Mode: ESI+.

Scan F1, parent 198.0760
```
	70.0654  54 C4H8N+
	84.0807  50 C5H10N+
	87.0440  782 C4H7O2+
	96.0443  111 C5H6NO+
	97.0476  71
	101.0595  45 C5H9O2+ loss of C4H3NO2
	102.0632  40
	108.0444  39 C6H6NO+ loss of C3H6O3
	112.0392  872 C5H6NO2+ loss of C4H6O2
	126.0546  59 C6H8NO2+ loss of C3H4O2
	134.0599  84 C8H8NO+ loss of CH2O2 + H2O
	136.0391  116 C7H6NO2+ loss of C2H6O2
	138.0547  42 C7H8NO2+ loss of C2H4O2
	152.0706  140 C8H10NO2+ loss of CH2O2
	154.0497  519 C7H8NO3+ loss of C2H4O
	162.0547  78 C9H8NO2+ loss of 2 H2O
	179.9920  45
	180.0650  183 C9H10NO3+ loss of H2O
	198.0757  1000 C9H12NO4+ precursor
```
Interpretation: Composition C9H12NO4+; not identified further. It comes off at 0.4 min.
Chance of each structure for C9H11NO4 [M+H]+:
- CC(O)C1C(=O)N2C(C(=O)O)=CCC12, p=37%
- none of these, p=63%

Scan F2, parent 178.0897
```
	58.0655  62 C3H8N+
	61.0110  57 C2H5S+
	84.0808  197 C5H10N+ loss of C2H6O2S
	87.0263  79 C4H7S+ loss of C3H9NO2
	102.0549  99 C4H8NO2+ loss of C3H8S
	130.0862  204 C6H12NO2+ loss of CH4S
	132.0840  264 C6H14NS+ loss of CH2O2
	133.0316  1000 C5H9O2S+ loss of C2H7N
	178.0891  250 C7H16NO2S+ precursor
```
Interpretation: C7H16NO2S+; most likely C7H15NO2S as [M+H]+. No structure assigned. It comes off at 0.4 min.
Chance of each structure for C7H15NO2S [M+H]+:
- 2-(dimethylamino)-4-methylsulfanylbutanoic acid, CSCCC(C(=O)O)N(C)C, p=35%
- 2-(ethylamino)-4-methylsulfanylbutanoic acid, CCNC(CCSC)C(=O)O, p=6%
- none of these, p=59%

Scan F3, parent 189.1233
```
	55.0547  301 C4H7+
	56.9652  137
	70.0654  183 C4H8N+
	72.0810  1000 C4H10N+
	82.0652  181 C5H8N+
	83.0492  146 C5H7O+
	84.0444  131 C4H6NO+
	84.0808  833 C5H10N+
	84.9597  139
	86.0601  181 C4H8NO+
	86.0964  173 C5H12N+
	87.0441  248 C4H7O2+
	90.0911  137 C4H12NO+ loss of C4H5NO2
	100.0755  518 C5H10NO+ loss of C3H7NO2
	101.0596  559 C5H9O2+ loss of C3H8N2O
	112.0755  442 C6H10NO+ loss of C2H7NO2
	114.0910  158 C6H12NO+ loss of C2H5NO2
	118.0862  571 C5H12NO2+ loss of C3H5NO
	126.0912  560 C7H12NO+ loss of CH5NO2
	128.0704  839 C6H10NO2+ loss of C2H7NO
	129.0738  143
	129.1019  175 C6H13N2O+ loss of C2H4O2
	130.0862  610 C6H12NO2+ loss of C2H5NO
	142.0860  532 C7H12NO2+ loss of CH5NO
	142.1225  308
	143.1170  162 C7H15N2O+ loss of CH2O2
	144.1018  358 C7H14NO2+ loss of CH3NO
	144.1384  194
	146.0599  146
	154.0861  142 C8H12NO2+ loss of H2O + NH3
	154.1225  380
	170.0633  166
	170.1171  306
	172.0966  360 C8H14NO3+ loss of NH3
	172.1329  317
	189.1242  157 C8H17N2O3+ precursor
```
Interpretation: C8H17N2O3+; most likely C8H16N2O3 as [M+H]+. No structure assigned. It comes off at 0.4 min.

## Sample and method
Organism or sample type: Mus musculus
Instrument: Q Exactive
Run details: sleep: sleep deprivation; strain: C57BL/6N; method: C18 reverse phase, positive mode, Q Exactive; treatment: BBS (control); material: stool; latitude and longitude as deposited: 42.06 N, 87.67 W; time: surgery; extract: methanol-water (1:1)
Title: ONR Primary - Stool
